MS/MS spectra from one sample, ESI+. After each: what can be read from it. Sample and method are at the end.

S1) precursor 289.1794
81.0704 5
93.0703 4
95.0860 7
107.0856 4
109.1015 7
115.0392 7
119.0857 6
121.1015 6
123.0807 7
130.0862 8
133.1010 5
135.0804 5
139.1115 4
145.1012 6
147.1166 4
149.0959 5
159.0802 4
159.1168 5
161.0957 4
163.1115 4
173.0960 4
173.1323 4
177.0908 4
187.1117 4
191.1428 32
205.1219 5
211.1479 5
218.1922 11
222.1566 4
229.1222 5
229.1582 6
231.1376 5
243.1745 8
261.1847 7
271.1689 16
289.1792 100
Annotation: Ion formula C18H25O3+; adduct and structure open. Retention 9.3 min.
Annotated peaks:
81.0704 C6H9+
93.0703 C7H9+ loss of C11H16O3
95.0860 C7H11+ loss of C11H14O3
107.0856 C8H11+ loss of C10H14O3
109.1015 C8H13+ loss of C10H12O3
115.0392 C5H7O3+ loss of C13H18
119.0857 C9H11+ loss of C9H14O3
121.1015 C9H13+ loss of C9H12O3
123.0807 C8H11O+ loss of C10H14O2
133.1010 C10H13+ loss of C8H12O3
135.0804 C9H11O+ loss of C9H14O2
139.1115 C9H15O+ loss of C9H10O2
145.1012 C11H13+ loss of C7H12O3
147.1166 C11H15+ loss of C7H10O3
149.0959 C10H13O+ loss of C8H12O2
159.0802 C11H11O+ loss of C7H14O2
159.1168 C12H15+ loss of C6H10O3
161.0957 C11H13O+ loss of C7H12O2
163.1115 C11H15O+ loss of C7H10O2
173.0960 C12H13O+ loss of C6H12O2
173.1323 C13H17+ loss of C5H8O3
177.0908 C11H13O2+ loss of C7H12O
187.1117 C13H15O+ loss of C5H10O2
191.1428 C13H19O+ loss of C5H6O2
205.1219 C13H17O2+ loss of C5H8O
211.1479 C16H19+ loss of C2H6O3
229.1222 C15H17O2+ loss of C3H8O
229.1582 C16H21O+ loss of C2H4O2
231.1376 C15H19O2+ loss of C3H6O
243.1745 C17H23O+ loss of CH2O2
261.1847 C17H25O2+ loss of CO
271.1689 C18H23O2+ loss of H2O
289.1792 precursor

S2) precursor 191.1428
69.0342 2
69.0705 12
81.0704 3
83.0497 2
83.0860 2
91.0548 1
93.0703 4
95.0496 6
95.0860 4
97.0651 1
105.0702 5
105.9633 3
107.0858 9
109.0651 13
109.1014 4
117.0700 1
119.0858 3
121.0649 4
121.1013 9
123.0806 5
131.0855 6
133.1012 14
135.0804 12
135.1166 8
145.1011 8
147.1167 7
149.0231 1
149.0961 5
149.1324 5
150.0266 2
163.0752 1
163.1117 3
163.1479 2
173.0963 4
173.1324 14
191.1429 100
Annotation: Ion formula C13H19O+; adduct and structure open. Possibly an in-source product of S1. Retention 9.3 min.
Annotated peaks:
69.0342 C4H5O+ loss of C9H14
69.0705 C5H9+ loss of C8H10O
81.0704 C6H9+ loss of C7H10O
83.0497 C5H7O+ loss of C8H12
83.0860 C6H11+ loss of C7H8O
91.0548 C7H7+ loss of C6H12O
93.0703 C7H9+ loss of C6H10O
95.0496 C6H7O+ loss of C7H12
95.0860 C7H11+ loss of C6H8O
97.0651 C6H9O+ loss of C7H10
105.0702 C8H9+ loss of C5H10O
107.0858 C8H11+ loss of C5H8O
109.0651 C7H9O+ loss of C6H10
109.1014 C8H13+ loss of C5H6O
117.0700 C9H9+ loss of C4H10O
119.0858 C9H11+ loss of C4H8O
121.0649 C8H9O+ loss of C5H10
121.1013 C9H13+ loss of C4H6O
123.0806 C8H11O+ loss of C5H8
131.0855 C10H11+ loss of C3H8O
133.1012 C10H13+ loss of C3H6O
135.0804 C9H11O+ loss of C4H8
135.1166 C10H15+ loss of C3H4O
145.1011 C11H13+ loss of C2H6O
147.1167 C11H15+ loss of C2H4O
149.0961 C10H13O+ loss of C3H6
149.1324 C11H17+ loss of C2H2O
163.1117 C11H15O+ loss of C2H4
163.1479 C12H19+ loss of CO
173.1324 C13H17+ loss of H2O
191.1429 precursor

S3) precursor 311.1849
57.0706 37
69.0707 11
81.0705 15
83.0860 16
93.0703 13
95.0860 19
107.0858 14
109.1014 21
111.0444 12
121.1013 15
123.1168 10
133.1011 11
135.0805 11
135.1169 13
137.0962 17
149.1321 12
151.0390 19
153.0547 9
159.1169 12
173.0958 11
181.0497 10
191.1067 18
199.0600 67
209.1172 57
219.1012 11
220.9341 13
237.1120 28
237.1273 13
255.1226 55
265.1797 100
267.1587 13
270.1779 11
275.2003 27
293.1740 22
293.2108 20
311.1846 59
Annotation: Ion formula probably C17H27O5+. Retention 9.1 min.
Annotated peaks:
57.0706 C4H9+
69.0707 C5H9+
81.0705 C6H9+
83.0860 C6H11+
93.0703 C7H9+
95.0860 C7H11+
107.0858 C8H11+
109.1014 C8H13+
111.0444 C6H7O2+
121.1013 C9H13+ loss of C8H14O5
123.1168 C9H15+ loss of C8H12O5
133.1011 C10H13+ loss of C7H14O5
135.0805 C9H11O+ loss of C8H16O4
135.1169 C10H15+ loss of C7H12O5
137.0962 C9H13O+ loss of C8H14O4
149.1321 C11H17+ loss of C6H10O5
151.0390 C8H7O3+ loss of C9H20O2
153.0547 C8H9O3+ loss of C9H18O2
159.1169 C12H15+ loss of C5H12O5
181.0497 C9H9O4+ loss of C8H18O
191.1067 C12H15O2+ loss of C5H12O3
199.0600 C9H11O5+ loss of C8H16
209.1172 C12H17O3+ loss of C5H10O2
237.1120 C13H17O4+ loss of C4H10O
255.1226 C13H19O5+ loss of C4H8
265.1797 C16H25O3+ loss of CH2O2
267.1587 C15H23O4+ loss of C2H4O
311.1846 precursor

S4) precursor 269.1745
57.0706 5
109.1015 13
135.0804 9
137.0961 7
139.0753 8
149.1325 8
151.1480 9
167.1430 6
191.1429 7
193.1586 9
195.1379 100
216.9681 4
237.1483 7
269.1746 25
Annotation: Ion formula C15H25O4+; adduct and structure open. Retention 9.2 min.
Annotated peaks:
57.0706 C4H9+
109.1015 C8H13+ loss of C7H12O4
135.0804 C9H11O+ loss of C6H14O3
137.0961 C9H13O+ loss of C6H12O3
139.0753 C8H11O2+ loss of C7H14O2
149.1325 C11H17+ loss of C4H8O4
151.1480 C11H19+ loss of C4H6O4
167.1430 C11H19O+ loss of C4H6O3
191.1429 C13H19O+ loss of C2H6O3
193.1586 C13H21O+ loss of C2H4O3
195.1379 C12H19O2+ loss of C3H6O2
237.1483 C14H21O3+ loss of CH4O
269.1746 precursor

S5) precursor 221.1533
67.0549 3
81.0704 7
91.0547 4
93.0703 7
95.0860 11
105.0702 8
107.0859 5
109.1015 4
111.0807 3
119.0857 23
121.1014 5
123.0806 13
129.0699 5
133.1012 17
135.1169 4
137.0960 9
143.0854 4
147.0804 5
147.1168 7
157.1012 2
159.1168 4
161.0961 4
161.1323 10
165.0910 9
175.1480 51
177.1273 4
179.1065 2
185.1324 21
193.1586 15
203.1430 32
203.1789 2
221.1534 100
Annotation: Ion formula C14H21O2+; adduct and structure open. Retention 9.2 min.
Annotated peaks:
67.0549 C5H7+ loss of C9H14O2
81.0704 C6H9+ loss of C8H12O2
91.0547 C7H7+ loss of C7H14O2
93.0703 C7H9+ loss of C7H12O2
95.0860 C7H11+ loss of C7H10O2
105.0702 C8H9+ loss of C6H12O2
107.0859 C8H11+ loss of C6H10O2
109.1015 C8H13+ loss of C6H8O2
111.0807 C7H11O+ loss of C7H10O
119.0857 C9H11+ loss of C5H10O2
121.1014 C9H13+ loss of C5H8O2
123.0806 C8H11O+ loss of C6H10O
133.1012 C10H13+ loss of C4H8O2
135.1169 C10H15+ loss of C4H6O2
137.0960 C9H13O+ loss of C5H8O
143.0854 C11H11+ loss of C3H10O2
147.0804 C10H11O+ loss of C4H10O
147.1168 C11H15+ loss of C3H6O2
157.1012 C12H13+ loss of C2H8O2
159.1168 C12H15+ loss of C2H6O2
161.0961 C11H13O+ loss of C3H8O
161.1323 C12H17+ loss of C2H4O2
165.0910 C10H13O2+ loss of C4H8
175.1480 C13H19+ loss of CH2O2
177.1273 C12H17O+ loss of C2H4O
179.1065 C11H15O2+ loss of C3H6
185.1324 C14H17+ loss of 2 H2O
193.1586 C13H21O+ loss of CO
203.1430 C14H19O+ loss of H2O
221.1534 precursor

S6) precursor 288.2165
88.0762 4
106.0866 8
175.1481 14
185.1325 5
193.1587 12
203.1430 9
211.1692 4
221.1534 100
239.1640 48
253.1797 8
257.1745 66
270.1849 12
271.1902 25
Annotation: Ion formula C15H30NO4+; adduct and structure open. Retention 9.2 min.
Annotated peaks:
175.1481 C13H19+ loss of C2H11NO4
185.1325 C14H17+ loss of CH13NO4
193.1587 C13H21O+ loss of C2H9NO3
203.1430 C14H19O+ loss of CH11NO3
211.1692 C13H23O2+ loss of C2H7NO2
221.1534 C14H21O2+ loss of CH9NO2
239.1640 C14H23O3+ loss of CH7NO
253.1797 C15H25O3+ loss of H2O + NH3
257.1745 C14H25O4+ loss of CH5N
271.1902 C15H27O4+ loss of NH3

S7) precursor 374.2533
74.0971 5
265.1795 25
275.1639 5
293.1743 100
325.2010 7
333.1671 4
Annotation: Likely formula C19H32O6 ([M+NH4]+, ion C19H36NO6+). Retention 9.1 min.
Annotated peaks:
265.1795 C16H25O3+ loss of C3H11NO3
275.1639 C17H23O3+ loss of C2H13NO3
293.1743 C17H25O4+ loss of C2H11NO2
325.2010 C18H29O5+ loss of CH7NO

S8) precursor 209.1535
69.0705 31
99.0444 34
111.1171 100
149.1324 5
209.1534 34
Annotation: Ion formula C13H21O2+; adduct and structure open. Retention 9.3 min.
Annotated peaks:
69.0705 C5H9+ loss of C8H12O2
99.0444 C5H7O2+ loss of C8H14
111.1171 C8H15+ loss of C5H6O2
149.1324 C11H17+ loss of C2H4O2
209.1534 precursor

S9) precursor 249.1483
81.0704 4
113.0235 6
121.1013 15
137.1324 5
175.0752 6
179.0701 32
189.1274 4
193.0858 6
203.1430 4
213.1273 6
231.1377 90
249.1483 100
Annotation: Likely formula C15H20O3 ([M+H]+, ion C15H21O3+). Retention 9.2 min.
Annotated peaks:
81.0704 C6H9+ loss of C9H12O3
113.0235 C5H5O3+ loss of C10H16
121.1013 C9H13+ loss of C6H8O3
137.1324 C10H17+ loss of C5H4O3
175.0752 C11H11O2+ loss of C4H10O
179.0701 C10H11O3+ loss of C5H10
189.1274 C13H17O+ loss of C2H4O2
193.0858 C11H13O3+ loss of C4H8
203.1430 C14H19O+ loss of CH2O2
213.1273 C15H17O+ loss of 2 H2O
231.1377 C15H19O2+ loss of H2O
249.1483 precursor

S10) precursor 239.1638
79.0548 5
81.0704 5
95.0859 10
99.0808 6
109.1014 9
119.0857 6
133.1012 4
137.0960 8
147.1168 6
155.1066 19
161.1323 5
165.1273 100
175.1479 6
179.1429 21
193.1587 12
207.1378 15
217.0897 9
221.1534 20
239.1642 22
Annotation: Likely formula C14H22O3 ([M+H]+, ion C14H23O3+). Retention 9.1 min.
Annotated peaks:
79.0548 C6H7+ loss of C8H16O3
81.0704 C6H9+ loss of C8H14O3
95.0859 C7H11+ loss of C7H12O3
99.0808 C6H11O+ loss of C8H12O2
109.1014 C8H13+ loss of C6H10O3
119.0857 C9H11+ loss of C5H12O3
133.1012 C10H13+ loss of C4H10O3
137.0960 C9H13O+ loss of C5H10O2
147.1168 C11H15+ loss of C3H8O3
155.1066 C9H15O2+ loss of C5H8O
161.1323 C12H17+ loss of C2H6O3
165.1273 C11H17O+ loss of C3H6O2
175.1479 C13H19+ loss of CH2O2 + H2O
179.1429 C12H19O+ loss of C2H4O2
193.1587 C13H21O+ loss of CH2O2
207.1378 C13H19O2+ loss of CH4O
221.1534 C14H21O2+ loss of H2O
239.1642 precursor

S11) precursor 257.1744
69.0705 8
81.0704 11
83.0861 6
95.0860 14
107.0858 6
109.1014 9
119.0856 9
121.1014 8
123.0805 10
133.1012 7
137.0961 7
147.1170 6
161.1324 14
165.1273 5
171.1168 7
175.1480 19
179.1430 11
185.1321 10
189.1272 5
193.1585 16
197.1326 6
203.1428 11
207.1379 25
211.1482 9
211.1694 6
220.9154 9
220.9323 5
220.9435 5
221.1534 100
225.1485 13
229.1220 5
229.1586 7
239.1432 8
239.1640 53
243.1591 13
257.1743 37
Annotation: Ion formula C14H25O4+; adduct and structure open. Possibly an in-source product of S6. Retention 9.2 min.
Annotated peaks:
69.0705 C5H9+ loss of C9H16O4
81.0704 C6H9+ loss of C8H16O4
83.0861 C6H11+ loss of C8H14O4
95.0860 C7H11+ loss of C7H14O4
107.0858 C8H11+ loss of C6H14O4
109.1014 C8H13+ loss of C6H12O4
119.0856 C9H11+ loss of C5H14O4
121.1014 C9H13+ loss of C5H12O4
123.0805 C8H11O+ loss of C6H14O3
133.1012 C10H13+ loss of C4H12O4
137.0961 C9H13O+ loss of C5H12O3
147.1170 C11H15+ loss of C3H10O4
161.1324 C12H17+ loss of C2H8O4
165.1273 C11H17O+ loss of C3H8O3
171.1168 C13H15+ loss of CH10O4
175.1480 C13H19+ loss of CH6O4
179.1430 C12H19O+ loss of C2H6O3
185.1321 C14H17+ loss of H8O4
189.1272 C13H17O+ loss of CH8O3
193.1585 C13H21O+ loss of CH2O2 + H2O
203.1428 C14H19O+ loss of 3 H2O
207.1379 C13H19O2+ loss of CH6O2
211.1694 C13H23O2+ loss of CH2O2
221.1534 C14H21O2+ loss of 2 H2O
225.1485 C13H21O3+ loss of CH4O
239.1640 C14H23O3+ loss of H2O
243.1591 C13H23O4+ loss of CH2
257.1743 precursor

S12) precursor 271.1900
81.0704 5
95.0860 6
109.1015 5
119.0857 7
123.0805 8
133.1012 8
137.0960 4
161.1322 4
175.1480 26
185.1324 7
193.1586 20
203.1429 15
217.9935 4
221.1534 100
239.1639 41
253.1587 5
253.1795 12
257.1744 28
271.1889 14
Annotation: Ion formula C15H27O4+; adduct and structure open. Retention 9.2 min.
Annotated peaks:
81.0704 C6H9+ loss of C9H18O4
95.0860 C7H11+ loss of C8H16O4
109.1015 C8H13+ loss of C7H14O4
119.0857 C9H11+ loss of C6H16O4
123.0805 C8H11O+ loss of C7H16O3
133.1012 C10H13+ loss of C5H14O4
137.0960 C9H13O+ loss of C6H14O3
161.1322 C12H17+ loss of C3H10O4
175.1480 C13H19+ loss of C2H8O4
185.1324 C14H17+ loss of CH10O4
193.1586 C13H21O+ loss of C2H6O3
203.1429 C14H19O+ loss of CH8O3
221.1534 C14H21O2+ loss of CH6O2
239.1639 C14H23O3+ loss of CH4O
253.1795 C15H25O3+ loss of H2O
257.1744 C14H25O4+ loss of CH2
271.1889 precursor

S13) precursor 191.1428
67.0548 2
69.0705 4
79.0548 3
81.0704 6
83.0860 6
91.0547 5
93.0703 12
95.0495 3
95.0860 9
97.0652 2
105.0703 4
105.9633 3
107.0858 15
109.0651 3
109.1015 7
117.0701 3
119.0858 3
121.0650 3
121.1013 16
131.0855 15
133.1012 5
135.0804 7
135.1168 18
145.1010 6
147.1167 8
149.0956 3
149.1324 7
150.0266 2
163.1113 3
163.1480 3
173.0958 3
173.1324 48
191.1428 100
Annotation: Ion formula C13H19O+; adduct and structure open. Retention 9.2 min.
Annotated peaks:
67.0548 C5H7+ loss of C8H12O
69.0705 C5H9+ loss of C8H10O
79.0548 C6H7+ loss of C7H12O
81.0704 C6H9+ loss of C7H10O
83.0860 C6H11+ loss of C7H8O
91.0547 C7H7+ loss of C6H12O
93.0703 C7H9+ loss of C6H10O
95.0495 C6H7O+ loss of C7H12
95.0860 C7H11+ loss of C6H8O
97.0652 C6H9O+ loss of C7H10
105.0703 C8H9+ loss of C5H10O
107.0858 C8H11+ loss of C5H8O
109.0651 C7H9O+ loss of C6H10
109.1015 C8H13+ loss of C5H6O
117.0701 C9H9+ loss of C4H10O
119.0858 C9H11+ loss of C4H8O
121.0650 C8H9O+ loss of C5H10
121.1013 C9H13+ loss of C4H6O
131.0855 C10H11+ loss of C3H8O
133.1012 C10H13+ loss of C3H6O
135.0804 C9H11O+ loss of C4H8
135.1168 C10H15+ loss of C3H4O
145.1010 C11H13+ loss of C2H6O
147.1167 C11H15+ loss of C2H4O
149.0956 C10H13O+ loss of C3H6
149.1324 C11H17+ loss of C2H2O
163.1113 C11H15O+ loss of C2H4
163.1480 C12H19+ loss of CO
173.1324 C13H17+ loss of H2O
191.1428 precursor

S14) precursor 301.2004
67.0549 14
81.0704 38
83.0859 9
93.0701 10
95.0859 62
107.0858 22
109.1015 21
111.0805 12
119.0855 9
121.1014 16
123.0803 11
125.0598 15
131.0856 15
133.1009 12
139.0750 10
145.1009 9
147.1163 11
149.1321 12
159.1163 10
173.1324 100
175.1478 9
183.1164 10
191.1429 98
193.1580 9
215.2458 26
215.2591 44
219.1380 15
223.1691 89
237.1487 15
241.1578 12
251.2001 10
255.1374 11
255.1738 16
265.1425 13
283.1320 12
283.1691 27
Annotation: Likely formula C16H28O5 ([M+H]+, ion C16H29O5+). Retention 9.1 min.
Annotated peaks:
67.0549 C5H7+
81.0704 C6H9+
83.0859 C6H11+
93.0701 C7H9+
95.0859 C7H11+
107.0858 C8H11+ loss of C8H18O5
109.1015 C8H13+ loss of C8H16O5
111.0805 C7H11O+ loss of C9H18O4
119.0855 C9H11+ loss of C7H18O5
121.1014 C9H13+ loss of C7H16O5
123.0803 C8H11O+ loss of C8H18O4
125.0598 C7H9O2+ loss of C9H20O3
131.0856 C10H11+ loss of C6H18O5
133.1009 C10H13+ loss of C6H16O5
139.0750 C8H11O2+ loss of C8H18O3
145.1009 C11H13+ loss of C5H16O5
147.1163 C11H15+ loss of C5H14O5
149.1321 C11H17+ loss of C5H12O5
159.1163 C12H15+ loss of C4H14O5
173.1324 C13H17+ loss of C3H12O5
175.1478 C13H19+ loss of C3H10O5
183.1164 C14H15+ loss of C2H14O5
191.1429 C13H19O+ loss of C3H10O4
193.1580 C13H21O+ loss of C3H8O4
219.1380 C14H19O2+ loss of C2H10O3
223.1691 C14H23O2+ loss of C2H6O3
237.1487 C14H21O3+ loss of C2H8O2

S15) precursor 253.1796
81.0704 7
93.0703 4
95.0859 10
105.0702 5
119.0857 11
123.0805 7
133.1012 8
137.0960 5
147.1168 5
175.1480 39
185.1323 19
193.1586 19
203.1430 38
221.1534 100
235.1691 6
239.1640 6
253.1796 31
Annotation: Ion formula C15H25O3+; adduct and structure open. Retention 9.2 min.
Annotated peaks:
81.0704 C6H9+ loss of C9H16O3
93.0703 C7H9+ loss of C8H16O3
95.0859 C7H11+ loss of C8H14O3
105.0702 C8H9+ loss of C7H16O3
119.0857 C9H11+ loss of C6H14O3
123.0805 C8H11O+ loss of C7H14O2
133.1012 C10H13+ loss of C5H12O3
137.0960 C9H13O+ loss of C6H12O2
147.1168 C11H15+ loss of C4H10O3
175.1480 C13H19+ loss of C2H6O3
185.1323 C14H17+ loss of CH8O3
193.1586 C13H21O+ loss of C2H4O2
203.1430 C14H19O+ loss of CH6O2
221.1534 C14H21O2+ loss of CH4O
235.1691 C15H23O2+ loss of H2O
239.1640 C14H23O3+ loss of CH2
253.1796 precursor

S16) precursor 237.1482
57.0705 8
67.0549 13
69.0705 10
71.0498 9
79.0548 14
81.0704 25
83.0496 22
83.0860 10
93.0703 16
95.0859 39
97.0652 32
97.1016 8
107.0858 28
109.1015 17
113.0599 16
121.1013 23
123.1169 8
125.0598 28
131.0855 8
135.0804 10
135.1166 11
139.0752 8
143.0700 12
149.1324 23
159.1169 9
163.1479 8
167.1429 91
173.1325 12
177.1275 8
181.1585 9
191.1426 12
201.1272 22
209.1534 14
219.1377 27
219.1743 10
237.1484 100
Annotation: Ion formula C14H21O3+; adduct and structure open. Retention 9.3 min.
Annotated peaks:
57.0705 C4H9+ loss of C10H12O3
67.0549 C5H7+ loss of C9H14O3
69.0705 C5H9+ loss of C9H12O3
71.0498 C4H7O+ loss of C10H14O2
79.0548 C6H7+ loss of C8H14O3
81.0704 C6H9+ loss of C8H12O3
83.0496 C5H7O+ loss of C9H14O2
83.0860 C6H11+ loss of C8H10O3
93.0703 C7H9+ loss of C7H12O3
95.0859 C7H11+ loss of C7H10O3
97.0652 C6H9O+ loss of C8H12O2
97.1016 C7H13+ loss of C7H8O3
107.0858 C8H11+ loss of C6H10O3
109.1015 C8H13+ loss of C6H8O3
113.0599 C6H9O2+ loss of C8H12O
121.1013 C9H13+ loss of C5H8O3
123.1169 C9H15+ loss of C5H6O3
125.0598 C7H9O2+ loss of C7H12O
131.0855 C10H11+ loss of C4H10O3
135.0804 C9H11O+ loss of C5H10O2
135.1166 C10H15+ loss of C4H6O3
139.0752 C8H11O2+ loss of C6H10O
143.0700 C7H11O3+ loss of C7H10
149.1324 C11H17+ loss of C3H4O3
159.1169 C12H15+ loss of C2H6O3
163.1479 C12H19+ loss of C2H2O3
167.1429 C11H19O+ loss of C3H2O2
173.1325 C13H17+ loss of CH2O2 + H2O
177.1275 C12H17O+ loss of C2H4O2
181.1585 C12H21O+ loss of C2O2
191.1426 C13H19O+ loss of CH2O2
201.1272 C14H17O+ loss of 2 H2O
209.1534 C13H21O2+ loss of CO
219.1377 C14H19O2+ loss of H2O
237.1484 precursor

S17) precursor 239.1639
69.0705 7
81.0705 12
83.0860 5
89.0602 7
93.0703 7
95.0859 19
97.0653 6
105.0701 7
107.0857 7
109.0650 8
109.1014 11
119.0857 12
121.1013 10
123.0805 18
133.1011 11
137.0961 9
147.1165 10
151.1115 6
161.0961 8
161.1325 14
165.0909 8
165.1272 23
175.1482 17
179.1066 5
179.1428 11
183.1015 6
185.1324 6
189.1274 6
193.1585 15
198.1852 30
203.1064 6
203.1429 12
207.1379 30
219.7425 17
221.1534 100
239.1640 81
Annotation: Ion formula C14H23O3+; adduct and structure open. Retention 9.2 min.
Annotated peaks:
69.0705 C5H9+ loss of C9H14O3
81.0705 C6H9+ loss of C8H14O3
83.0860 C6H11+ loss of C8H12O3
93.0703 C7H9+ loss of C7H14O3
95.0859 C7H11+ loss of C7H12O3
97.0653 C6H9O+ loss of C8H14O2
105.0701 C8H9+ loss of C6H14O3
107.0857 C8H11+ loss of C6H12O3
109.0650 C7H9O+ loss of C7H14O2
109.1014 C8H13+ loss of C6H10O3
119.0857 C9H11+ loss of C5H12O3
121.1013 C9H13+ loss of C5H10O3
123.0805 C8H11O+ loss of C6H12O2
133.1011 C10H13+ loss of C4H10O3
137.0961 C9H13O+ loss of C5H10O2
147.1165 C11H15+ loss of C3H8O3
151.1115 C10H15O+ loss of C4H8O2
161.0961 C11H13O+ loss of C3H10O2
161.1325 C12H17+ loss of C2H6O3
165.0909 C10H13O2+ loss of C4H10O
165.1272 C11H17O+ loss of C3H6O2
175.1482 C13H19+ loss of CH2O2 + H2O
179.1066 C11H15O2+ loss of C3H8O
179.1428 C12H19O+ loss of C2H4O2
183.1015 C10H15O3+ loss of C4H8
185.1324 C14H17+ loss of 3 H2O
189.1274 C13H17O+ loss of CH6O2
193.1585 C13H21O+ loss of CH2O2
203.1429 C14H19O+ loss of 2 H2O
207.1379 C13H19O2+ loss of CH4O
221.1534 C14H21O2+ loss of H2O
239.1640 precursor

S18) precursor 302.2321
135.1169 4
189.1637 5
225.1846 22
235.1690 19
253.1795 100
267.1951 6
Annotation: Ion formula C16H32NO4+; adduct and structure open. Retention 9.3 min.
Annotated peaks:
135.1169 C10H15+ loss of C6H17NO4
189.1637 C14H21+ loss of C2H11NO4
225.1846 C14H25O2+ loss of C2H7NO2
235.1690 C15H23O2+ loss of CH9NO2
253.1795 C15H25O3+ loss of CH7NO
267.1951 C16H27O3+ loss of H2O + NH3

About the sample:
Source given for the study: Synechococcus and Environmental
Instrument: Q-Exactive HF
Preparation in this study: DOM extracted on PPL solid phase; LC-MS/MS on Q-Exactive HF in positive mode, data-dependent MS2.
Study design: An interlaboratory comparison of dissolved organic matter (DOM) samples analysed by LC-MS/MS in one lab. Samples include environmental and Synechococcus-derived DOM extracts, with dilution or mixing series, plus blanks and a QC mix.
This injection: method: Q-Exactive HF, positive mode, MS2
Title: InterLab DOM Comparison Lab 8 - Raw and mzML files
